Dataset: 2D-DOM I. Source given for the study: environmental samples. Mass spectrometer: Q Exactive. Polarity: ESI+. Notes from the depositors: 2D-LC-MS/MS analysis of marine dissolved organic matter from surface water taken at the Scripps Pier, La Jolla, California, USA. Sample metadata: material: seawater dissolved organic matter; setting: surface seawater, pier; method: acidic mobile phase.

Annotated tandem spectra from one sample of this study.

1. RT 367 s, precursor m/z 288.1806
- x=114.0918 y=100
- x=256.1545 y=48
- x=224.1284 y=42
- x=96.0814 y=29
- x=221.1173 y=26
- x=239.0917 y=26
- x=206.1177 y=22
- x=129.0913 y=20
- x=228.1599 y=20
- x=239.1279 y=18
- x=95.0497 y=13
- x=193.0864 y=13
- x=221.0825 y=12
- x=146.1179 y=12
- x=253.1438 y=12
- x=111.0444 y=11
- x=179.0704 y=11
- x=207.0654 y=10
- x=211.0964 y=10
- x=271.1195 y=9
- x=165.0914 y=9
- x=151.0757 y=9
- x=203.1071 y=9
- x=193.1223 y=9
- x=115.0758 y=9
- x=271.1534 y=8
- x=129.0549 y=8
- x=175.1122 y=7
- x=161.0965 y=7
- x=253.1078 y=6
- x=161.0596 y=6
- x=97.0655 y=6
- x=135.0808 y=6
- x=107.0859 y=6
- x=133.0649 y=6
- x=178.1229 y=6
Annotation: Ion C14H26NO5+, likely [M+H]+ of C14H25NO5; structure open. Likely class: Fatty Acyls.
Ranked candidates for C14H25NO5 [M+H]+: 0.10 COC(=O)CCCCCNC(=O)CCCCCC(=O)O (in silico) | 0.05 COC(=O)CCCCCNC(=O)CCCCC(=O)OC (in silico) | 0.85 other
Fragment ions: 95.0497 C6H7O+ | 96.0814 C6H10N+ | 97.0655 C6H9O+ | 107.0859 C8H11+ | 111.0444 C6H7O2+ | 114.0918 C6H12NO+ | 115.0758 C6H11O2+ | 129.0549 C6H9O3+ | 129.0913 C7H13O2+ | 133.0649 C9H9O+ | 135.0808 C9H11O+ | 146.1179 C7H16NO2+ | 151.0757 C9H11O2+ | 161.0965 C11H13O+ | 175.1122 C12H15O+ | 178.1229 C11H16NO+ | 193.0864 C11H13O3+ loss of C3H13NO2 | 193.1223 C12H17O2+ loss of C2H9NO3 | 203.1071 C13H15O2+ loss of CH11NO3 | 206.1177 C12H16NO2+ loss of C2H10O3 | 211.0964 C11H15O4+ loss of C3H11NO | 221.1173 C13H17O3+ loss of CH9NO2 | 224.1284 C12H18NO3+ loss of C2H8O2 | 228.1599 C12H22NO3+ loss of C2H4O2 | 239.1279 C13H19O4+ loss of CH7NO | 253.1438 C14H21O4+ loss of H2O + NH3 | 256.1545 C13H22NO4+ loss of CH4O

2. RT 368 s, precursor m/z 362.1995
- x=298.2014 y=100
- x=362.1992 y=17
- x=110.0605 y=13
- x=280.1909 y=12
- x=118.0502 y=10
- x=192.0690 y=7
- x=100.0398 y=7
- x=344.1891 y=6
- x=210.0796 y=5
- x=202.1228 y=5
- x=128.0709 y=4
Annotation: Ion C17H32NO5S+, likely [M+H]+ of C17H31NO5S; structure open. Another ion of the same compound would help confirm this.
Fragment ions: 100.0398 C4H6NO2+ | 110.0605 C6H8NO+ | 118.0502 C4H8NO3+ | 128.0709 C6H10NO2+ | 192.0690 C7H14NO3S+ | 210.0796 C7H16NO4S+ | 280.1909 C16H26NO3+ loss of CH6O2S | 298.2014 C16H28NO4+ loss of CH4OS | 344.1891 C17H30NO4S+ loss of H2O | 362.1992 C17H32NO5S+ (precursor)

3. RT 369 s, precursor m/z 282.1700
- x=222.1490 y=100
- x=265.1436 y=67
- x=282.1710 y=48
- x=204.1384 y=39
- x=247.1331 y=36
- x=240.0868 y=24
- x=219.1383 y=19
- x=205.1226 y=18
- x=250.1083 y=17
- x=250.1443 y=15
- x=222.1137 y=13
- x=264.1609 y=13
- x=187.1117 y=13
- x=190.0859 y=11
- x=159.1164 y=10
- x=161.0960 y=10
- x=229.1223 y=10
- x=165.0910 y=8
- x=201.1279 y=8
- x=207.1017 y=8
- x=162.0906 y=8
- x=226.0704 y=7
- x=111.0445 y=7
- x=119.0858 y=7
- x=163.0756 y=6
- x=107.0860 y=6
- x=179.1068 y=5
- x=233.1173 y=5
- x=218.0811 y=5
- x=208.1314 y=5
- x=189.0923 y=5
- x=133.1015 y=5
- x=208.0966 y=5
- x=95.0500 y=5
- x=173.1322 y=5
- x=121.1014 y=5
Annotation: Composition C15H24NO4+; not identified further.
Fragment ions: 95.0500 C6H7O+ | 107.0860 C8H11+ | 111.0445 C6H7O2+ | 119.0858 C9H11+ | 121.1014 C9H13+ | 133.1015 C10H13+ | 159.1164 C12H15+ | 161.0960 C11H13O+ | 163.0756 C10H11O2+ | 165.0910 C10H13O2+ | 173.1322 C13H17+ | 179.1068 C11H15O2+ | 187.1117 C13H15O+ loss of C2H9NO3 | 189.0923 C12H13O2+ loss of C3H11NO2 | 201.1279 C14H17O+ loss of CH7NO3 | 204.1384 C13H18NO+ loss of C2H6O3 | 205.1226 C13H17O2+ loss of C2H7NO2 | 207.1017 C12H15O3+ loss of C3H9NO | 208.0966 C11H14NO3+ loss of C4H10O | 219.1383 C14H19O2+ loss of CH5NO2 | 222.1137 C12H16NO3+ loss of C3H8O | 222.1490 C13H20NO2+ loss of C2H4O2 | 229.1223 C15H17O2+ loss of 2 H2O + NH3 | 233.1173 C14H17O3+ loss of CH7NO | 247.1331 C15H19O3+ loss of H2O + NH3 | 250.1443 C14H20NO3+ loss of CH4O | 264.1609 C15H22NO3+ loss of H2O | 265.1436 C15H21O4+ loss of NH3 | 282.1710 C15H24NO4+ (precursor)

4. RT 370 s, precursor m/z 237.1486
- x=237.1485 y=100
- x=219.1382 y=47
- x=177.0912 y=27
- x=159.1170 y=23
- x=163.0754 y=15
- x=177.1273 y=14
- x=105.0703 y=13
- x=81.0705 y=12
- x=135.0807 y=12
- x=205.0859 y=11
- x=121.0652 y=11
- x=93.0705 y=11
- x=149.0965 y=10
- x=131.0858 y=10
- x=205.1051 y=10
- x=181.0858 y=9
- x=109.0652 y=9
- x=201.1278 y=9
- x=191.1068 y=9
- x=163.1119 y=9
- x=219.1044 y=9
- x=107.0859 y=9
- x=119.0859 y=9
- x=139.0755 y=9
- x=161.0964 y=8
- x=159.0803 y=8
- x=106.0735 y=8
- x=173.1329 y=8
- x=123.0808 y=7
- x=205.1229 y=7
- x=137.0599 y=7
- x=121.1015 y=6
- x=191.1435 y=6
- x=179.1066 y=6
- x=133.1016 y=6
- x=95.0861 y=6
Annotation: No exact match. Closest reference: parthenolide, C=C1C(=O)OC2C1CCC(C)=CCCC1(C)OC21 ([M+H]+ 249.1485), shifted by -12.0000 (-C). (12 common, 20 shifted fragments) Likely C14H20O3, observed as [M+H]+. The link is tentative.
Fragment ions: 81.0705 C6H9+ | 93.0705 C7H9+ | 95.0861 C7H11+ | 105.0703 C8H9+ | 107.0859 C8H11+ | 109.0652 C7H9O+ | 119.0859 C9H11+ | 121.0652 C8H9O+ | 121.1015 C9H13+ | 123.0808 C8H11O+ | 131.0858 C10H11+ | 133.1016 C10H13+ | 135.0807 C9H11O+ | 137.0599 C8H9O2+ | 139.0755 C8H11O2+ loss of C6H10O | 149.0965 C10H13O+ loss of C4H8O2 | 159.0803 C11H11O+ loss of C3H10O2 | 159.1170 C12H15+ loss of C2H6O3 | 161.0964 C11H13O+ loss of C3H8O2 | 163.0754 C10H11O2+ loss of C4H10O | 163.1119 C11H15O+ loss of C3H6O2 | 173.1329 C13H17+ loss of CH2O2 + H2O | 177.0912 C11H13O2+ loss of C3H8O | 177.1273 C12H17O+ loss of C2H4O2 | 179.1066 C11H15O2+ loss of C3H6O | 191.1068 C12H15O2+ loss of C2H6O | 191.1435 C13H19O+ loss of CH2O2 | 201.1278 C14H17O+ loss of 2 H2O | 219.1382 C14H19O2+ loss of H2O | 237.1485 C14H21O3+ (precursor)

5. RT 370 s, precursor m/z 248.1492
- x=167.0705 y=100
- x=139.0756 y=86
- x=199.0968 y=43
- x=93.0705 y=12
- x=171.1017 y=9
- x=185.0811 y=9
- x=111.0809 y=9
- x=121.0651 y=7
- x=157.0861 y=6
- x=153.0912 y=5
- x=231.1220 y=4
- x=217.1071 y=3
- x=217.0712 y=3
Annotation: Ion C11H22NO5+, likely [M+NH4]+ of C11H18O5; structure open.
Fragment ions: 93.0705 C7H9+ | 111.0809 C7H11O+ | 121.0651 C8H9O+ | 139.0756 C8H11O2+ | 153.0912 C9H13O2+ loss of C2H9NO3 | 157.0861 C8H13O3+ loss of C3H9NO2 | 167.0705 C9H11O3+ loss of C2H11NO2 | 171.1017 C9H15O3+ loss of C2H7NO2 | 185.0811 C9H13O4+ loss of C2H9NO | 199.0968 C10H15O4+ loss of CH7NO

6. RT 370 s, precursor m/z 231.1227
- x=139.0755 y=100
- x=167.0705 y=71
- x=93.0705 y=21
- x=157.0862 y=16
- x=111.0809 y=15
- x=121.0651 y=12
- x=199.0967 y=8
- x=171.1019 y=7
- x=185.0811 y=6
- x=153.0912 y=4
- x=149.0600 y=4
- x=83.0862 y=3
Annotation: Ion C11H19O5+, likely [M+H]+ of C11H18O5; structure open.
Ranked candidates for C11H18O5 [M+H]+: 0.18 dimethyl 4-oxononanedioate, COC(=O)CCCCC(=O)CCC(=O)OC | 0.82 other
Fragment ions: 93.0705 C7H9+ | 111.0809 C7H11O+ | 121.0651 C8H9O+ | 139.0755 C8H11O2+ loss of C3H8O3 | 153.0912 C9H13O2+ loss of C2H6O3 | 157.0862 C8H13O3+ loss of C3H6O2 | 167.0705 C9H11O3+ loss of C2H8O2 | 171.1019 C9H15O3+ loss of C2H4O2 | 185.0811 C9H13O4+ loss of C2H6O | 199.0967 C10H15O4+ loss of CH4O

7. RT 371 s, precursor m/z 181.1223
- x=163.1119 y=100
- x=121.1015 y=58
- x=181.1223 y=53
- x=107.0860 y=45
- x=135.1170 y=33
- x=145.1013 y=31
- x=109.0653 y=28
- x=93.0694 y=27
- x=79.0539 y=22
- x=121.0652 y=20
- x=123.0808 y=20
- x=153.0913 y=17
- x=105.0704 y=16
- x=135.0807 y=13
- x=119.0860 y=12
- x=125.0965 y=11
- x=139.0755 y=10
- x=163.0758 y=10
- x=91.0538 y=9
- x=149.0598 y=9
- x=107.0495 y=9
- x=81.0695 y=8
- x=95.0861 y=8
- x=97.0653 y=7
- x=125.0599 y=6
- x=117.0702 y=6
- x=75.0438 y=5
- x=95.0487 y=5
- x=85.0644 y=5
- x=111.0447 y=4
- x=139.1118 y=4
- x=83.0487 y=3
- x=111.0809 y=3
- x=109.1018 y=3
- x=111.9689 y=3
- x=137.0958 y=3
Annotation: Composition C11H17O2+; not identified further. May be an in-source fragment.
Fragment ions: 75.0438 C3H7O2+ | 79.0539 C6H7+ | 81.0695 C6H9+ | 85.0644 C5H9O+ loss of C6H8O | 91.0538 C7H7+ loss of C4H10O2 | 93.0694 C7H9+ loss of C4H8O2 | 95.0487 C6H7O+ loss of C5H10O | 95.0861 C7H11+ loss of C4H6O2 | 97.0653 C6H9O+ loss of C5H8O | 105.0704 C8H9+ loss of C3H8O2 | 107.0495 C7H7O+ loss of C4H10O | 107.0860 C8H11+ loss of C3H6O2 | 109.0653 C7H9O+ loss of C4H8O | 117.0702 C9H9+ loss of C2H8O2 | 119.0860 C9H11+ loss of C2H6O2 | 121.0652 C8H9O+ loss of C3H8O | 121.1015 C9H13+ loss of C2H4O2 | 123.0808 C8H11O+ loss of C3H6O | 125.0599 C7H9O2+ loss of C4H8 | 125.0965 C8H13O+ loss of C3H4O | 135.0807 C9H11O+ loss of C2H6O | 135.1170 C10H15+ loss of CH2O2 | 139.0755 C8H11O2+ loss of C3H6 | 145.1013 C11H13+ loss of 2 H2O | 153.0913 C9H13O2+ loss of C2H4 | 163.1119 C11H15O+ loss of H2O | 181.1223 C11H17O2+ (precursor)

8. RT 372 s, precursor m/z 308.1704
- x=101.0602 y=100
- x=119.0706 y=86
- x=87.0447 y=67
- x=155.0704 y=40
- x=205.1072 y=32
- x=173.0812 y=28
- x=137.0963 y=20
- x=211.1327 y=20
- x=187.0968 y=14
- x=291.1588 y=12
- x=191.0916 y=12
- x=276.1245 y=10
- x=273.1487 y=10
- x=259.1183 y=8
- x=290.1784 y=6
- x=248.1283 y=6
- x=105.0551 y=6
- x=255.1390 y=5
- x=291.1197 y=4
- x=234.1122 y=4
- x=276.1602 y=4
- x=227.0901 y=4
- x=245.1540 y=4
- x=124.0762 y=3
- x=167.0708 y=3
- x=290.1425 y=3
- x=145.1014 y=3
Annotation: Ion C13H26NO7+, likely [M+NH4]+ of C13H22O7; structure open. Likely class: Carboxylic acids and derivatives.
Ranked candidates for C13H22O7 [M+NH4]+: 0.51 COC(=O)CC(C)OC(=O)CC(C)OC(=O)CC(C)O | 0.49 other
Fragment ions: 87.0447 C4H7O2+ | 101.0602 C5H9O2+ | 105.0551 C4H9O3+ | 119.0706 C5H11O3+ | 137.0963 C9H13O+ | 155.0704 C8H11O3+ | 173.0812 C8H13O4+ | 187.0968 C9H15O4+ | 191.0916 C8H15O5+ | 205.1072 C9H17O5+ | 211.1327 C12H19O3+ loss of CH7NO4 | 259.1183 C12H19O6+ loss of CH7NO

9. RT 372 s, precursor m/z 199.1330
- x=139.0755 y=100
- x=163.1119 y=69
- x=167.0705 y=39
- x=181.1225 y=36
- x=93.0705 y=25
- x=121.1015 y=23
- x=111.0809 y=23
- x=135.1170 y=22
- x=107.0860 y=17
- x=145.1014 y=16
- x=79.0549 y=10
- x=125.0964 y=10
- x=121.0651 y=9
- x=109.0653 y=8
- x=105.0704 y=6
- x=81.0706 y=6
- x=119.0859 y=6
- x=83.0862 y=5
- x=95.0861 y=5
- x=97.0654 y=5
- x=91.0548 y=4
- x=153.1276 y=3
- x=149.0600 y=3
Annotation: Composition C11H19O3+; not identified further.
Fragment ions: 79.0549 C6H7+ | 81.0706 C6H9+ | 83.0862 C6H11+ | 93.0705 C7H9+ | 95.0861 C7H11+ | 97.0654 C6H9O+ | 105.0704 C8H9+ loss of C3H10O3 | 107.0860 C8H11+ loss of C3H8O3 | 109.0653 C7H9O+ loss of C4H10O2 | 111.0809 C7H11O+ loss of C4H8O2 | 119.0859 C9H11+ loss of C2H8O3 | 121.0651 C8H9O+ loss of C3H10O2 | 121.1015 C9H13+ loss of C2H6O3 | 125.0964 C8H13O+ loss of C3H6O2 | 135.1170 C10H15+ loss of CH2O2 + H2O | 139.0755 C8H11O2+ loss of C3H8O | 145.1014 C11H13+ loss of 3 H2O | 163.1119 C11H15O+ loss of 2 H2O | 181.1225 C11H17O2+ loss of H2O

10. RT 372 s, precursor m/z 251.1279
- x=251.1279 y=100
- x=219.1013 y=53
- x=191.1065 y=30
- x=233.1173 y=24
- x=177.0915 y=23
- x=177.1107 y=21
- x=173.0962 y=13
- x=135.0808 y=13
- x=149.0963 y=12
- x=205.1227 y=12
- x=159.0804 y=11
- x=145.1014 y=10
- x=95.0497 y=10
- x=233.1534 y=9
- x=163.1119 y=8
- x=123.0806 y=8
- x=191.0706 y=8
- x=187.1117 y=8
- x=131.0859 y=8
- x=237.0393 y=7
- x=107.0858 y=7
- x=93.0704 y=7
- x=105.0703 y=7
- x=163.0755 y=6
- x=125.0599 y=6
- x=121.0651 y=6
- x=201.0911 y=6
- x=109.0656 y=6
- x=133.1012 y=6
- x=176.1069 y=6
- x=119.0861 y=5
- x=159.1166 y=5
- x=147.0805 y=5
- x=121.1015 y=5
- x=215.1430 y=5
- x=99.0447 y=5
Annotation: Composition C14H19O4+; not identified further.
Fragment ions: 93.0704 C7H9+ | 95.0497 C6H7O+ | 99.0447 C5H7O2+ | 105.0703 C8H9+ | 107.0858 C8H11+ | 109.0656 C7H9O+ | 119.0861 C9H11+ | 121.0651 C8H9O+ | 121.1015 C9H13+ | 123.0806 C8H11O+ | 125.0599 C7H9O2+ | 131.0859 C10H11+ | 133.1012 C10H13+ | 135.0808 C9H11O+ | 145.1014 C11H13+ | 147.0805 C10H11O+ | 149.0963 C10H13O+ | 159.0804 C11H11O+ loss of C3H8O3 | 159.1166 C12H15+ loss of C2H4O4 | 163.0755 C10H11O2+ loss of C4H8O2 | 163.1119 C11H15O+ loss of C3H4O3 | 173.0962 C12H13O+ loss of C2H6O3 | 177.0915 C11H13O2+ loss of C3H6O2 | 187.1117 C13H15O+ loss of CH2O2 + H2O | 191.0706 C11H11O3+ loss of C3H8O | 191.1065 C12H15O2+ loss of C2H4O2 | 201.0911 C13H13O2+ loss of CH6O2 | 205.1227 C13H17O2+ loss of CH2O2 | 219.1013 C13H15O3+ loss of CH4O | 233.1173 C14H17O3+ loss of H2O | 251.1279 C14H19O4+ (precursor)

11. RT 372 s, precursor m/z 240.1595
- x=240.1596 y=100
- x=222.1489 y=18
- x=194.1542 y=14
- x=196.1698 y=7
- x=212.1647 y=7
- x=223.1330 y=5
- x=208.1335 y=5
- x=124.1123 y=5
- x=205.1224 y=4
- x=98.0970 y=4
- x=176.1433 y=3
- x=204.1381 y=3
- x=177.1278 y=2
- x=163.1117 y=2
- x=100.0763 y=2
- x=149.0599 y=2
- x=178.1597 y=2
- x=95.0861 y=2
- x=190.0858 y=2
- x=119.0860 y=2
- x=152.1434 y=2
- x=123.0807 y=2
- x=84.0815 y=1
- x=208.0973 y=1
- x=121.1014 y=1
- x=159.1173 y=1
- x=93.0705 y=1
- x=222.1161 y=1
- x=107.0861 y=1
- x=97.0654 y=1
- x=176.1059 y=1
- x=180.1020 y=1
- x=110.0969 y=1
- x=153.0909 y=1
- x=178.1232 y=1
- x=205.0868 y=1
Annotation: Composition C13H22NO3+; not identified further.
Fragment ions: 84.0815 C5H10N+ | 93.0705 C7H9+ | 95.0861 C7H11+ | 97.0654 C6H9O+ | 98.0970 C6H12N+ | 100.0763 C5H10NO+ | 107.0861 C8H11+ | 110.0969 C7H12N+ | 119.0860 C9H11+ | 121.1014 C9H13+ | 123.0807 C8H11O+ | 124.1123 C8H14N+ | 152.1434 C10H18N+ loss of C3H4O3 | 153.0909 C9H13O2+ loss of C4H9NO | 159.1173 C12H15+ loss of CH7NO3 | 163.1117 C11H15O+ loss of C2H7NO2 | 176.1433 C12H18N+ loss of CH2O2 + H2O | 177.1278 C12H17O+ loss of CH5NO2 | 178.1232 C11H16NO+ loss of C2H6O2 | 178.1597 C12H20N+ loss of CH2O3 | 180.1020 C10H14NO2+ loss of C3H8O | 194.1542 C12H20NO+ loss of CH2O2 | 196.1698 C12H22NO+ loss of CO2 | 204.1381 C13H18NO+ loss of 2 H2O | 205.1224 C13H17O2+ loss of H2O + NH3 | 208.1335 C12H18NO2+ loss of CH4O | 212.1647 C12H22NO2+ loss of CO | 222.1489 C13H20NO2+ loss of H2O | 223.1330 C13H19O3+ loss of NH3 | 240.1596 C13H22NO3+ (precursor)

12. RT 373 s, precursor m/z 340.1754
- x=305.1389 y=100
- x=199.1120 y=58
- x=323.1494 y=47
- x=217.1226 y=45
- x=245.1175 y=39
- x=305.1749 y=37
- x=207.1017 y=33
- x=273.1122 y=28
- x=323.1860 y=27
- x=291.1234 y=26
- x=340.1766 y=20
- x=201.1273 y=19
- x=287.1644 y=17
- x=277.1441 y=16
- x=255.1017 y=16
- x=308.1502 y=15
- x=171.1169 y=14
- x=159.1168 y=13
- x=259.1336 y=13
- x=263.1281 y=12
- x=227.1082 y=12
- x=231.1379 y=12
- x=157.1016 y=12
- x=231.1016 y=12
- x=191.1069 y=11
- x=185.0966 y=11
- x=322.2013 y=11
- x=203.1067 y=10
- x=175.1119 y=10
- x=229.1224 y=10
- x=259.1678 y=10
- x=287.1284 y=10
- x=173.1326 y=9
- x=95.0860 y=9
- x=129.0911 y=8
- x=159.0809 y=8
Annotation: Ion C17H26NO6+, likely [M+NH4]+ of C17H22O6; structure open.
Fragment ions: 95.0860 C7H11+ | 129.0911 C7H13O2+ | 157.1016 C12H13+ | 159.0809 C11H11O+ | 159.1168 C12H15+ | 171.1169 C13H15+ | 173.1326 C13H17+ | 175.1119 C12H15O+ | 185.0966 C13H13O+ | 191.1069 C12H15O2+ | 199.1120 C14H15O+ | 201.1273 C14H17O+ | 203.1067 C13H15O2+ | 207.1017 C12H15O3+ | 217.1226 C14H17O2+ | 229.1224 C15H17O2+ | 231.1016 C14H15O3+ | 231.1379 C15H19O2+ | 245.1175 C15H17O3+ loss of C2H9NO3 | 255.1017 C16H15O3+ loss of CH11NO3 | 259.1336 C16H19O3+ loss of CH7NO3 | 263.1281 C15H19O4+ loss of C2H7NO2 | 273.1122 C16H17O4+ loss of CH9NO2 | 277.1441 C16H21O4+ loss of CH5NO2 | 287.1284 C17H19O4+ loss of 2 H2O + NH3 | 291.1234 C16H19O5+ loss of CH7NO | 305.1389 C17H21O5+ loss of H2O + NH3 | 308.1502 C16H22NO5+ loss of CH4O | 323.1494 C17H23O6+ loss of NH3 | 340.1766 C17H26NO6+ (precursor)

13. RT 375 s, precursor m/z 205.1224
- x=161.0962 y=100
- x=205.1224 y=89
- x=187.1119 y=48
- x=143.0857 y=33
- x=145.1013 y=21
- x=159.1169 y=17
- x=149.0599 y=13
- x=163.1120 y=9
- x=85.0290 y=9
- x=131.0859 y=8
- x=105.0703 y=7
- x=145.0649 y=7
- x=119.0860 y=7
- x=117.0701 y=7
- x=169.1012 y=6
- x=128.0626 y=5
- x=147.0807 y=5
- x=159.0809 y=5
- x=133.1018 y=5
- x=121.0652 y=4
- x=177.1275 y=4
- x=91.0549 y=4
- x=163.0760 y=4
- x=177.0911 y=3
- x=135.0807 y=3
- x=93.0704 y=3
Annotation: Composition C13H17O2+; not identified further.
Fragment ions: 85.0290 C4H5O2+ | 105.0703 C8H9+ | 117.0701 C9H9+ loss of C4H8O2 | 119.0860 C9H11+ loss of C4H6O2 | 121.0652 C8H9O+ loss of C5H8O | 131.0859 C10H11+ loss of C3H6O2 | 133.1018 C10H13+ loss of C3H4O2 | 143.0857 C11H11+ loss of C2H6O2 | 145.0649 C10H9O+ loss of C3H8O | 145.1013 C11H13+ loss of C2H4O2 | 147.0807 C10H11O+ loss of C3H6O | 149.0599 C9H9O2+ loss of C4H8 | 159.0809 C11H11O+ loss of C2H6O | 159.1169 C12H15+ loss of CH2O2 | 161.0962 C11H13O+ loss of C2H4O | 163.1120 C11H15O+ loss of C2H2O | 169.1012 C13H13+ loss of 2 H2O | 177.1275 C12H17O+ loss of CO | 187.1119 C13H15O+ loss of H2O | 205.1224 C13H17O2+ (precursor)

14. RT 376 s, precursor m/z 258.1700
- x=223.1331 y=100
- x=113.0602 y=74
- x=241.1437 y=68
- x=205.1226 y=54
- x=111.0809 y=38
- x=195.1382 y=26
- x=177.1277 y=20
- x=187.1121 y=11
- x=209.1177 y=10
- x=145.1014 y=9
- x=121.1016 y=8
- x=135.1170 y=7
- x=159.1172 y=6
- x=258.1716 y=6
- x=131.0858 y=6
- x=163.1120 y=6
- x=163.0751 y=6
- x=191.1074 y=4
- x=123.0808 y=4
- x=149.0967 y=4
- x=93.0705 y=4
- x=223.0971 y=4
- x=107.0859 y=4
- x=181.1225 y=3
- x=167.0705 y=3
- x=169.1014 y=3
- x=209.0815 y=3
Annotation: Ion C13H24NO4+, likely [M+NH4]+ of C13H20O4; structure open.
Fragment ions: 111.0809 C7H11O+ | 113.0602 C6H9O2+ | 121.1016 C9H13+ | 131.0858 C10H11+ | 135.1170 C10H15+ | 145.1014 C11H13+ | 159.1172 C12H15+ loss of CH9NO4 | 163.0751 C10H11O2+ loss of C3H13NO2 | 163.1120 C11H15O+ loss of C2H9NO3 | 177.1277 C12H17O+ loss of CH7NO3 | 187.1121 C13H15O+ loss of H9NO3 | 191.1074 C12H15O2+ loss of CH9NO2 | 195.1382 C12H19O2+ loss of CH5NO2 | 205.1226 C13H17O2+ loss of 2 H2O + NH3 | 209.1177 C12H17O3+ loss of CH7NO | 223.1331 C13H19O3+ loss of H2O + NH3 | 241.1437 C13H21O4+ loss of NH3 | 258.1716 C13H24NO4+ (precursor)

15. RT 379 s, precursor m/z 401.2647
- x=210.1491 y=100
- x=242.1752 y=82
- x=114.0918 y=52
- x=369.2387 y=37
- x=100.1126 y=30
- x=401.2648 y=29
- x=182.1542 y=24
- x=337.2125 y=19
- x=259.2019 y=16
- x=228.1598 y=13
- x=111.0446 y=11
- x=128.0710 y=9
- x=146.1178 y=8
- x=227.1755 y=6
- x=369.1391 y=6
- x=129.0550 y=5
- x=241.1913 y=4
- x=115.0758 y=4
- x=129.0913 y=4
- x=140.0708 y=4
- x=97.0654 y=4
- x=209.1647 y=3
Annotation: Ion C20H37N2O6+, likely [M+H]+ of C20H36N2O6; structure open. Likely class: Fatty Acyls.
Ranked candidates for C20H36N2O6 [M+H]+: 0.24 COC(=O)CCCCC(=O)NCCCCCCNC(=O)CCCCC(=O)OC | 0.03 O=C(O)CCCCCC(=O)NCCCCCCNC(=O)CCCCCC(=O)O | 0.73 other
Fragment ions: 100.1126 C6H14N+ | 111.0446 C6H7O2+ | 114.0918 C6H12NO+ | 115.0758 C6H11O2+ | 128.0710 C6H10NO2+ | 129.0550 C6H9O3+ | 129.0913 C7H13O2+ | 146.1178 C7H16NO2+ | 182.1542 C11H20NO+ | 210.1491 C12H20NO2+ | 227.1755 C12H23N2O2+ | 228.1598 C12H22NO3+ | 241.1913 C13H25N2O2+ | 242.1752 C13H24NO3+ | 259.2019 C13H27N2O3+ | 337.2125 C18H29N2O4+ loss of C2H8O2 | 369.2387 C19H33N2O5+ loss of CH4O | 401.2648 C20H37N2O6+ (precursor)

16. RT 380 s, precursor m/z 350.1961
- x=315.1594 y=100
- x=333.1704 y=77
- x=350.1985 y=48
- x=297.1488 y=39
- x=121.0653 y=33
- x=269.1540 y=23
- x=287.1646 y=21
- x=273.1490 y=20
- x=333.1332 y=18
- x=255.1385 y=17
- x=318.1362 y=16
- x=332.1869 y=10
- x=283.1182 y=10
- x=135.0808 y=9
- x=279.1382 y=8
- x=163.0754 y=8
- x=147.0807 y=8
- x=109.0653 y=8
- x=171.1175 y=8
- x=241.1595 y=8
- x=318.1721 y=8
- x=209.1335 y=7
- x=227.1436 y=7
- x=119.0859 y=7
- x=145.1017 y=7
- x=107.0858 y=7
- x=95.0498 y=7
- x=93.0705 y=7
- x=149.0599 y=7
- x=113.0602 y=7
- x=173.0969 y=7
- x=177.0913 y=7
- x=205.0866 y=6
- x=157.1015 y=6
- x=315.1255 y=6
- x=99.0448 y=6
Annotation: Composition C19H28NO5+; not identified further.
Fragment ions: 93.0705 C7H9+ | 95.0498 C6H7O+ | 99.0448 C5H7O2+ | 107.0858 C8H11+ | 109.0653 C7H9O+ | 113.0602 C6H9O2+ | 119.0859 C9H11+ | 121.0653 C8H9O+ | 135.0808 C9H11O+ | 145.1017 C11H13+ | 147.0807 C10H11O+ | 149.0599 C9H9O2+ | 157.1015 C12H13+ | 163.0754 C10H11O2+ | 171.1175 C13H15+ | 173.0969 C12H13O+ | 177.0913 C11H13O2+ | 205.0866 C12H13O3+ | 209.1335 C16H17+ | 227.1436 C16H19O+ | 241.1595 C17H21O+ | 255.1385 C17H19O2+ loss of C2H9NO3 | 269.1540 C18H21O2+ loss of CH7NO3 | 273.1490 C17H21O3+ loss of C2H7NO2 | 279.1382 C19H19O2+ loss of H9NO3 | 287.1646 C18H23O3+ loss of CH5NO2 | 297.1488 C19H21O3+ loss of 2 H2O + NH3 | 315.1594 C19H23O4+ loss of H2O + NH3 | 332.1869 C19H26NO4+ loss of H2O | 333.1704 C19H25O5+ loss of NH3 | 350.1985 C19H28NO5+ (precursor)

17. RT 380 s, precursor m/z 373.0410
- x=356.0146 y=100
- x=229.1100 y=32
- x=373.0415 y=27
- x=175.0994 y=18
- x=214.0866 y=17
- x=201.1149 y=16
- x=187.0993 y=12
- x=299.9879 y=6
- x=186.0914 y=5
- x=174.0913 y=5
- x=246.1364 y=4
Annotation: Unassigned.

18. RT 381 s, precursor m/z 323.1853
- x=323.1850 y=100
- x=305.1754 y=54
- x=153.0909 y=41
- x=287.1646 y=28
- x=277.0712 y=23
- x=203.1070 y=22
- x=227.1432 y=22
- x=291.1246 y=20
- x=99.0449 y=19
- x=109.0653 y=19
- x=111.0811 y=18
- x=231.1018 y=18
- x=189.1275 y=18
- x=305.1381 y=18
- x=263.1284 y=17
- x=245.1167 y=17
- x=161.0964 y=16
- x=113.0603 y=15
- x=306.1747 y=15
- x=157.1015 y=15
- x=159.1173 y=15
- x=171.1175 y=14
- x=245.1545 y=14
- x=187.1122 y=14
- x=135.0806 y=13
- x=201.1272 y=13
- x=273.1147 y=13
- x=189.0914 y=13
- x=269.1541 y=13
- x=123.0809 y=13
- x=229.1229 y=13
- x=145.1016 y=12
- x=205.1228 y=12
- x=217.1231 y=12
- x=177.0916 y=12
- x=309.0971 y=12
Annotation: Composition C18H27O5+; not identified further.
Fragment ions: 99.0449 C5H7O2+ | 109.0653 C7H9O+ | 111.0811 C7H11O+ | 113.0603 C6H9O2+ | 123.0809 C8H11O+ | 135.0806 C9H11O+ | 145.1016 C11H13+ | 153.0909 C9H13O2+ | 157.1015 C12H13+ | 159.1173 C12H15+ | 161.0964 C11H13O+ | 171.1175 C13H15+ | 177.0916 C11H13O2+ | 187.1122 C13H15O+ | 189.0914 C12H13O2+ | 189.1275 C13H17O+ | 201.1272 C14H17O+ | 203.1070 C13H15O2+ | 205.1228 C13H17O2+ | 217.1231 C14H17O2+ | 227.1432 C16H19O+ loss of C2H8O4 | 229.1229 C15H17O2+ loss of C3H10O3 | 245.1545 C16H21O2+ loss of C2H6O3 | 263.1284 C15H19O4+ loss of C3H8O | 269.1541 C18H21O2+ loss of 3 H2O | 287.1646 C18H23O3+ loss of 2 H2O | 305.1754 C18H25O4+ loss of H2O | 323.1850 C18H27O5+ (precursor)
